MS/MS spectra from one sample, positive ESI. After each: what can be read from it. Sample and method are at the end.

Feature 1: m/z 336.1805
336.1819;6.2% <C18H26NO5+ precursor>|319.1541;84.8%|301.1436;100.0% <C18H21O4+ loss of H2O + NH3>|283.1332;17.3% <C18H19O3+ loss of 2 H2O + NH3>|273.1485;10.4%|259.1330;19.0% <C16H19O3+ loss of C2H7NO2>|259.0968;10.2% <C15H15O4+ loss of C3H11NO>|257.1538;7.2% <C17H21O2+ loss of CH5NO3>|255.1380;41.3% <C17H19O2+ loss of CH7NO3>|241.1224;31.5% <C16H17O2+ loss of C2H9NO3>|239.1430;8.3% <C17H19O+ loss of CH7NO4>|237.1279;4.2% <C17H17O+ loss of CH9NO4>|227.1429;6.1% <C16H19O+ loss of C2H7NO4>|223.1121;3.6%|213.1275;13.8% <C15H17O+ loss of C3H9NO4>|211.1117;3.5%|199.1119;12.0% <C14H15O+ loss of C4H11NO4>|195.1171;4.7% <C15H15+ loss of C3H11NO5>|181.1008;3.3%|147.0807;3.6%|135.0806;6.1% <C9H11O+>
Result: C18H26NO5+; most likely C18H22O5 as [M+NH4]+. No structure assigned. RT 7.0 min.

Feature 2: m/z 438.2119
438.2111;15.4% <C22H32NO8+ precursor>|421.1847;39.9%|406.2163;17.9%|403.2137;14.6%|403.1729;50.9%|385.2107;14.2% <C19H31NO7+•>|385.1611;29.1%|375.1807;100.0% <C21H27O6+ loss of CH5NO2>|361.1648;18.8%|357.2071;14.0%|357.1697;26.9%|343.1544;23.0% <C20H23O5+ loss of C2H9NO3>|339.1588;17.4%|333.1700;35.3% <C19H25O5+ loss of C3H7NO3>|329.1753;14.9% <C20H25O4+ loss of C2H7NO4>|315.1593;19.9% <C19H23O4+ loss of C3H9NO4>|311.1644;16.9% <C20H23O3+ loss of C2H9NO5>|297.1494;15.8% <C19H21O3+ loss of C3H11NO5>|269.1538;12.6% <C18H21O2+ loss of C4H11NO6>|131.0856;12.8% <C10H11+>|119.0858;15.6% <C9H11+>|105.0703;13.1% <C8H9+>
Result: C22H32NO8+; most likely C22H28O8 as [M+NH4]+. No structure assigned. RT 7.0 min.

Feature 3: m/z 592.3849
592.3854;100.0% <C33H54NO8+ precursor>|574.3743;12.3% <C33H52NO7+ loss of H2O>|532.3628;4.4%|184.0737;2.8%|140.1071;85.9% <C8H14NO+>|123.0811;2.6%|122.0969;10.0% <C8H12N+>
Result: Composition C33H54NO8+; not identified further. RT 7.0 min.

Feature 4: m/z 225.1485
225.1481;21.5% <C13H21O3+ precursor>|207.1379;16.8% <C13H19O2+ loss of H2O>|189.1274;9.5% <C13H17O+ loss of 2 H2O>|165.1276;7.5% <C11H17O+ loss of C2H4O2>|165.0910;6.0% <C10H13O2+ loss of C3H8O>|161.1326;6.2% <C12H17+ loss of CH2O2 + H2O>|149.0962;18.3% <C10H13O+ loss of C3H8O2>|147.1169;13.2% <C11H15+ loss of C2H6O3>|131.0857;5.2% <C10H11+ loss of C3H10O3>|127.1120;5.3% <C8H15O+ loss of C5H6O2>|123.1171;4.4%|123.0807;5.6% <C8H11O+ loss of C5H10O2>|121.1014;15.7%|119.0858;7.8% <C9H11+ loss of C4H10O3>|109.1016;100.0% <C8H13+ loss of C5H8O3>|107.0859;11.9% <C8H11+ loss of C5H10O3>|105.0704;5.5% <C8H9+ loss of C5H12O3>|99.0445;8.8% <C5H7O2+ loss of C8H14O>|95.0861;6.8% <C7H11+ loss of C6H10O3>|93.0704;5.2% <C7H9+ loss of C6H12O3>|85.0654;4.9% <C5H9O+ loss of C8H12O2>|81.0706;6.4% <C6H9+ loss of C7H12O3>
Result: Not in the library, but it fragments like 7-methylidene-10-oxo-4-propan-2-ylundec-5-enoic acid (C=C(C=CC(CCC(=O)O)C(C)C)CCC(C)=O) offset by -28.0313 = -C2H4. That gives C13H20O3 ([M+H]+). The formula is firmer than the structure. RT 7.0 min.

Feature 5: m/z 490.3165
490.3167;100.0% <C28H44NO6+ precursor>|472.3061;37.6%|462.3209;2.7%|454.2952;2.8%|416.3159;9.3%|110.0968;85.8% <C7H12N+>|93.0704;5.2% <C7H9+>|91.0547;2.6%|81.0705;2.9%
Result: Composition C28H44NO6+; not identified further. RT 7.1 min.
Chance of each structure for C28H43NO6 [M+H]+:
14% Borrelidin, CC1CC(C)CC(C)C(O)C(C#N)=CC=CCC(C2CCCC2C(=O)O)OC(=O)CC(O)C(C)C1
86% other

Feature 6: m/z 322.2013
322.2019;100.0% <C18H28NO4+ precursor>|305.1754;10.2% <C18H25O4+ loss of NH3>|305.1389;8.8%|304.1912;27.5% <C18H26NO3+ loss of H2O>|304.1600;5.2%|287.1645;9.9% <C18H23O3+ loss of H2O + NH3>|287.1283;5.7%|286.1815;5.2% <C18H24NO2+ loss of 2 H2O>|276.1658;3.0%|259.1332;4.6% <C16H19O3+ loss of C2H9NO>|245.1532;3.2%|241.1235;2.9% <C16H17O2+ loss of C2H11NO2>|220.1330;5.7%|171.1172;3.5% <C13H15+ loss of C5H13NO4>|145.1013;3.8%|138.0914;3.9% <C8H12NO+ loss of C10H16O3>|124.0761;9.6% <C7H10NO+ loss of C11H18O3>|121.0651;18.8% <C8H9O+>|119.0858;3.3% <C9H11+>|107.0859;5.3% <C8H11+>|95.0861;3.1% <C7H11+>|93.0704;3.8% <C7H9+>
Result: Composition C18H28NO4+; not identified further. RT 7.1 min.

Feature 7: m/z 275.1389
275.1391;100.0% <C15H19N2O3+ precursor>|258.1125;11.2% <C15H16NO3+ loss of NH3>|257.1270;5.3%|247.1445;11.5% <C14H19N2O2+ loss of CO>|152.0707;52.2% <C8H10NO2+ loss of C7H9NO>|140.0707;4.8% <C7H10NO2+ loss of C8H9NO>|136.0758;98.6% <C8H10NO+ loss of C7H9NO2>|108.0812;33.2% <C7H10N+ loss of C8H9NO3>|94.0657;3.4%|93.0704;11.8% <C7H9+ loss of C8H10N2O3>|91.0547;6.0% <C7H7+ loss of C8H12N2O3>
Result: C15H19N2O3+; most likely C15H18N2O3 as [M+H]+. No structure assigned. RT 7.1 min.

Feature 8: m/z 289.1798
289.1804;100.0% <C18H25O3+ precursor>|271.1699;51.9% <C18H23O2+ loss of H2O>|271.1347;27.3%|243.1372;30.5%|231.1379;41.1% <C15H19O2+ loss of C3H6O>|229.1580;29.3%|221.1537;32.3% <C14H21O2+ loss of C4H4O>|213.1274;41.7% <C15H17O+ loss of C3H8O2>|193.1587;24.1% <C13H21O+ loss of C5H4O2>|187.1118;32.2% <C13H15O+ loss of C5H10O2>|185.1329;24.4% <C14H17+ loss of C4H8O3>|175.0755;32.3% <C11H11O2+ loss of C7H14O>|173.0965;35.6% <C12H13O+ loss of C6H12O2>|171.1167;26.5% <C13H15+ loss of C5H10O3>|159.1170;23.8% <C12H15+ loss of C6H10O3>|157.1012;22.6%|151.0755;39.7% <C9H11O2+ loss of C9H14O>|145.1012;28.7%|123.0808;27.3% <C8H11O+ loss of C10H14O2>|119.0858;32.3% <C9H11+ loss of C9H14O3>|109.0651;42.1% <C7H9O+ loss of C11H16O2>|107.0860;23.0% <C8H11+ loss of C10H14O3>
Result: Composition C18H25O3+; not identified further. RT 7.1 min.

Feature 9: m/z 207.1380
207.1379;100.0% <C13H19O2+ precursor>|189.1274;72.1% <C13H17O+ loss of H2O>|179.1430;23.7% <C12H19O+ loss of CO>|171.1169;17.1% <C13H15+ loss of 2 H2O>|165.1274;69.1% <C11H17O+ loss of C2H2O>|161.1325;32.0% <C12H17+ loss of CH2O2>|161.0961;19.3%|151.0755;75.1% <C9H11O2+ loss of C4H8>|149.0963;26.9% <C10H13O+ loss of C3H6O>|147.1169;57.6% <C11H15+ loss of C2H4O2>|147.0806;32.3% <C10H11O+ loss of C3H8O>|139.1120;17.5% <C9H15O+ loss of C4H4O>|133.1013;17.4%|123.0807;33.3% <C8H11O+ loss of C5H8O>|121.1014;30.8%|119.0859;34.5% <C9H11+ loss of C4H8O2>|109.1016;61.4% <C8H13+ loss of C5H6O2>|109.0652;26.1% <C7H9O+ loss of C6H10O>|107.0860;39.4% <C8H11+ loss of C5H8O2>|105.0704;23.5% <C8H9+ loss of C5H10O2>|95.0861;14.8% <C7H11+ loss of C6H8O2>|93.0704;23.6% <C7H9+ loss of C6H10O2>
Result: Composition C13H19O2+; not identified further. RT 7.1 min.

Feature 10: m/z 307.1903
307.1904;100.0% <C18H27O4+ precursor>|289.1802;31.3% <C18H25O3+ loss of H2O>|289.1441;21.0%|288.6971;14.1%|288.1957;14.8%|271.1696;18.3% <C18H23O2+ loss of 2 H2O>|261.1490;17.1% <C16H21O3+ loss of C2H6O>|249.1485;32.6% <C15H21O3+ loss of C3H6O>|243.1381;16.6% <C16H19O2+ loss of C2H8O2>|231.1379;47.3% <C15H19O2+ loss of C3H8O2>|213.1272;13.4% <C15H17O+ loss of C3H10O3>|207.1378;23.1% <C13H19O2+ loss of C5H8O2>|189.1274;25.0% <C13H17O+ loss of C5H10O3>|187.1116;13.9% <C13H15O+ loss of C5H12O3>|173.0961;14.9% <C12H13O+ loss of C6H14O3>|165.0910;17.8% <C10H13O2+ loss of C8H14O2>|159.1170;14.8% <C12H15+ loss of C6H12O4>|151.0754;58.1% <C9H11O2+ loss of C9H16O2>|145.1012;17.1%|141.0546;22.1% <C7H9O3+ loss of C11H18O>|109.1016;15.1% <C8H13+ loss of C10H14O4>|109.0652;16.6% <C7H9O+ loss of C11H18O3>
Result: Composition C18H27O4+; not identified further. RT 7.2 min.

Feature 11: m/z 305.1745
305.1751;100.0% <C18H25O4+ precursor>|287.1646;49.6% <C18H23O3+ loss of H2O>|287.1290;21.0%|269.1540;18.1% <C18H21O2+ loss of 2 H2O>|259.1696;29.4% <C17H23O2+ loss of CH2O2>|259.1336;19.3% <C16H19O3+ loss of C2H6O>|245.1536;26.2% <C16H21O2+ loss of C2H4O2>|245.1173;18.7% <C15H17O3+ loss of C3H8O>|241.1587;21.3% <C17H21O+ loss of CH2O2 + H2O>|203.1064;18.7%|199.1116;18.4% <C14H15O+ loss of C4H10O3>|187.1123;15.7% <C13H15O+ loss of C5H10O3>|185.1323;18.0% <C14H17+ loss of C4H8O4>|171.1169;22.0% <C13H15+ loss of C5H10O4>|161.0961;19.5%|159.1168;20.5% <C12H15+ loss of C6H10O4>|157.1012;22.9%|151.0756;34.3% <C9H11O2+ loss of C9H14O2>|145.1012;20.8%|119.0860;20.0% <C9H11+ loss of C9H14O4>|109.0652;33.9% <C7H9O+ loss of C11H16O3>|107.0859;16.9% <C8H11+ loss of C10H14O4>
Result: Composition C18H25O4+; not identified further. RT 7.2 min.

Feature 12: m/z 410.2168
393.1956;62.2%|393.1526;30.3%|375.1808;100.0% <C21H27O6+ loss of H2O + NH3>|375.1421;36.7%|357.1699;49.2%|347.1863;34.6% <C20H27O5+ loss of CH5NO2>|347.1493;26.6% <C19H23O6+ loss of C2H9NO>|333.1700;22.6% <C19H25O5+ loss of C2H7NO2>|329.1753;52.5% <C20H25O4+ loss of CH7NO3>|315.1597;33.3% <C19H23O4+ loss of C2H9NO3>|311.1645;28.5% <C20H23O3+ loss of CH9NO4>|301.1439;22.3% <C18H21O4+ loss of C3H11NO3>|297.1487;22.3% <C19H21O3+ loss of C2H11NO4>|283.1695;22.0% <C19H23O2+ loss of C2H9NO5>|269.1537;26.4% <C18H21O2+ loss of C3H11NO5>|215.1673;32.6% <C15H21N+•>|185.1327;22.0% <C14H17+>|145.1009;24.3%|133.1011;23.0%|119.0857;22.5% <C9H11+>|107.0858;22.6% <C8H11+>|93.0705;24.2% <C7H9+>
Result: Composition C21H32NO7+; not identified further. RT 7.2 min.

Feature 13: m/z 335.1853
335.1846;100.0% <C19H27O5+ precursor>|317.1751;48.8% <C19H25O4+ loss of H2O>|317.1381;39.2%|299.1642;26.5%|289.1798;32.0%|289.1436;27.5% <C17H21O4+ loss of C2H6O>|275.1278;17.7%|271.1695;31.3% <C18H23O2+ loss of CH2O2 + H2O>|271.1335;25.7% <C17H19O3+ loss of C2H8O2>|257.1536;19.4% <C17H21O2+ loss of C2H6O3>|257.1175;18.0% <C16H17O3+ loss of C3H10O2>|243.1382;27.0% <C16H19O2+ loss of C3H8O3>|229.1223;23.5% <C15H17O2+ loss of C4H10O3>|187.1117;20.6% <C13H15O+ loss of C6H12O4>|173.0961;19.1% <C12H13O+ loss of C7H14O4>|171.1168;20.2% <C13H15+ loss of C6H12O5>|159.1169;22.6% <C12H15+ loss of C7H12O5>|157.1011;21.4%|145.1014;24.4%|135.1169;21.3% <C10H15+>|119.0859;28.1% <C9H11+>|107.0858;22.3% <C8H11+>
Result: Composition C19H27O5+; not identified further. RT 7.2 min.

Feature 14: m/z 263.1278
263.1275;100.0% <C15H19O4+ precursor>|245.1537;7.0%|245.1170;25.2%|217.1222;10.3% <C14H17O2+ loss of CH2O2>|203.1066;10.0% <C13H15O2+ loss of C2H4O2>|189.1276;5.2% <C13H17O+ loss of C2H2O3>|189.0906;4.9%|189.0547;34.0% <C11H9O3+ loss of C4H10O>|179.0704;35.6% <C10H11O3+ loss of C5H8O>|175.1116;6.2% <C12H15O+ loss of C3H4O3>|171.1171;5.2% <C13H15+ loss of C2H4O4>|161.0962;5.2%|161.0600;7.4% <C10H9O2+ loss of C5H10O2>|157.1014;6.7%|151.0756;6.1% <C9H11O2+ loss of C6H8O2>|145.1012;5.2%|133.1012;4.9%|133.0650;5.7% <C9H9O+ loss of C6H10O3>|123.0808;7.3% <C8H11O+ loss of C7H8O3>|119.0858;6.5% <C9H11+ loss of C6H8O4>|107.0859;4.8% <C8H11+ loss of C7H8O4>|105.0703;5.9% <C8H9+ loss of C7H10O4>
Result: Composition C15H19O4+; not identified further. RT 7.2 min.

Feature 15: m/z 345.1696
345.1696;100.0% <C20H25O5+ precursor>|327.1595;41.6% <C20H23O4+ loss of H2O>|299.1646;38.7% <C19H23O3+ loss of CH2O2>|285.1487;19.3% <C18H21O3+ loss of C2H4O2>|281.1540;26.7% <C19H21O2+ loss of CH2O2 + H2O>|267.1387;16.9% <C18H19O2+ loss of C2H6O3>|253.1585;18.3%|225.1274;15.8% <C16H17O+ loss of C4H8O4>|199.1124;14.7% <C14H15O+ loss of C6H10O4>|193.0862;25.2% <C11H13O3+ loss of C9H12O2>|175.0755;46.9% <C11H11O2+ loss of C9H14O3>|173.0961;15.2% <C12H13O+ loss of C8H12O4>|157.1017;19.9%|147.0807;15.4% <C10H11O+ loss of C10H14O4>|145.1013;16.2%|135.0805;15.1% <C9H11O+>|131.0860;15.5% <C10H11+>|119.0858;16.4% <C9H11+>|109.0652;15.3% <C7H9O+>|107.0859;16.9% <C8H11+>|105.0702;22.4% <C8H9+>|81.0704;14.9% <C6H9+>
Result: Composition C20H25O5+; not identified further. RT 7.3 min.

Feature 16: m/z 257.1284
257.1288;100.0% <C15H17N2O2+ precursor>|242.1050;66.7% <C14H14N2O2+•>|241.0972;10.6% <C14H13N2O2+ loss of CH4>|240.1022;6.9% <C15H14NO2+ loss of NH3>|239.1189;5.8% <C15H15N2O+ loss of H2O>|229.1335;68.9% <C14H17N2O+ loss of CO>|229.0981;39.4% <C13H13N2O2+ loss of C2H4>|228.0889;45.5%|227.0819;6.4% <C13H11N2O2+ loss of C2H6>|214.1075;7.3%|213.1015;4.3%|213.0660;7.7% <C12H9N2O2+ loss of C3H8>|212.1072;22.9% <C14H14NO+ loss of CH3NO>|211.0870;3.6% <C13H11N2O+ loss of C2H6O>|201.1390;9.8% <C13H17N2+ loss of C2O2>|201.1029;4.7% <C12H13N2O+ loss of C3H4O>|200.0942;14.6% <C12H12N2O+•>|197.0831;8.4%|186.1153;3.7%|184.1121;8.8% <C13H14N+ loss of C2H3NO2>|179.1067;3.9% <C11H15O2+ loss of C4H2N2>|125.0963;3.6% <C8H13O+ loss of C7H4N2O>
Result: Composition C15H17N2O2+; not identified further. RT 7.3 min.

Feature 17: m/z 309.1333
309.1342;22.0% <C16H21O6+ precursor>|291.1234;65.2% <C16H19O5+ loss of H2O>|277.1079;18.1% <C15H17O5+ loss of CH4O>|273.1126;22.5% <C16H17O4+ loss of 2 H2O>|263.1285;50.0% <C15H19O4+ loss of CH2O2>|259.0971;42.3% <C15H15O4+ loss of CH6O2>|249.1117;20.7%|247.0964;23.3%|245.1537;18.4%|241.0861;18.5% <C15H13O3+ loss of CH8O3>|231.1017;100.0% <C14H15O3+ loss of C2H6O3>|227.0706;24.2% <C14H11O3+ loss of C2H10O3>|217.0862;49.0% <C13H13O3+ loss of C3H8O3>|213.0910;19.2% <C14H13O2+ loss of C2H8O4>|203.1068;30.1% <C13H15O2+ loss of C3H6O4>|199.0755;50.4% <C13H11O2+ loss of C3H10O4>|197.0810;57.4% <C10H13O4+ loss of C6H8O2>|195.1017;39.0% <C11H15O3+ loss of C5H6O3>|189.0911;24.5% <C12H13O2+ loss of C4H8O4>|175.0756;17.6% <C11H11O2+ loss of C5H10O4>|171.0803;18.5% <C12H11O+ loss of C4H10O5>|121.0651;38.6% <C8H9O+ loss of C8H12O5>
Result: C16H21O6+; most likely C16H20O6 as [M+H]+. No structure assigned. RT 7.3 min.
Chance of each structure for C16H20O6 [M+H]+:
30% COC1=C(OC)C(=O)C(CCC2(C)CCC(=O)O2)=C(C)C1=O
17% COC1=C(OC)C(=O)C(CC=C(C)CCC(=O)O)=C(C)C1=O
9% COCC12C(=O)C(OC)=CC(=O)C1CC=C(C)C2CC(=O)O
4% C=CCC1=C(C(C)(C)CC(=O)O)C(=O)C(OC)=C(OC)C1=O
40% other

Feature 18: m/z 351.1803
351.1803;68.9% <C19H27O6+ precursor>|333.1701;100.0% <C19H25O5+ loss of H2O>|315.1597;74.5% <C19H23O4+ loss of 2 H2O>|305.1755;50.3% <C18H25O4+ loss of CH2O2>|287.1644;71.8% <C18H23O3+ loss of CH2O2 + H2O>|273.1490;46.9% <C17H21O3+ loss of C2H6O3>|269.1543;52.9% <C18H21O2+ loss of CH6O4>|259.1684;40.4%|255.1373;37.7%|245.1534;48.0%|231.1383;45.1% <C15H19O2+ loss of C4H8O4>|203.1070;40.1% <C13H15O2+ loss of C6H12O4>|171.1167;40.4% <C13H15+ loss of C6H12O6>|159.1171;47.6% <C12H15+ loss of C7H12O6>|157.1012;41.9%|149.0964;39.9% <C10H13O+>|145.1014;48.7%|133.1014;42.6%|119.0858;51.6% <C9H11+>|109.0653;38.6% <C7H9O+>|107.0859;50.4% <C8H11+>|95.0860;38.5% <C7H11+>
Result: C19H27O6+; most likely C19H26O6 as [M+H]+. No structure assigned. RT 7.3 min.

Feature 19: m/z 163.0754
163.0754;26.5% <C10H11O2+ precursor>|105.0339;100.0% <C7H5O+ loss of C3H6O>|95.0497;5.3% <C6H7O+ loss of C4H4O>
Result: Composition C10H11O2+; not identified further. RT 7.4 min.

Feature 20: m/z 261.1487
261.1490;100.0% <C16H21O3+ precursor>|243.1379;42.0% <C16H19O2+ loss of H2O>|243.1005;16.2%|229.0992;27.1%|215.1431;25.2% <C15H19O+ loss of CH2O2>|215.1071;18.8% <C14H15O2+ loss of C2H6O>|201.1278;38.6% <C14H17O+ loss of C2H4O2>|197.1323;15.8% <C15H17+ loss of CH2O2 + H2O>|187.1118;15.1% <C13H15O+ loss of C3H6O2>|179.1069;23.7% <C11H15O2+ loss of C5H6O>|173.1325;16.8% <C13H17+ loss of C3H4O3>|173.0961;23.4% <C12H13O+ loss of C4H8O2>|159.1170;19.9% <C12H15+ loss of C4H6O3>|159.0807;22.9% <C11H11O+ loss of C5H10O2>|151.0755;13.6% <C9H11O2+ loss of C7H10O>|145.1014;22.3%|133.1014;15.4%|131.0859;16.6% <C10H11+ loss of C6H10O3>|119.0859;17.1% <C9H11+ loss of C7H10O3>|109.0652;18.5% <C7H9O+ loss of C9H12O2>|107.0858;17.9% <C8H11+ loss of C8H10O3>|105.0703;16.2% <C8H9+ loss of C8H12O3>
Result: Composition C16H21O3+; not identified further. RT 7.4 min.

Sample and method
Source given for the study: environmental samples
Mass spectrometer: Q Exactive
Study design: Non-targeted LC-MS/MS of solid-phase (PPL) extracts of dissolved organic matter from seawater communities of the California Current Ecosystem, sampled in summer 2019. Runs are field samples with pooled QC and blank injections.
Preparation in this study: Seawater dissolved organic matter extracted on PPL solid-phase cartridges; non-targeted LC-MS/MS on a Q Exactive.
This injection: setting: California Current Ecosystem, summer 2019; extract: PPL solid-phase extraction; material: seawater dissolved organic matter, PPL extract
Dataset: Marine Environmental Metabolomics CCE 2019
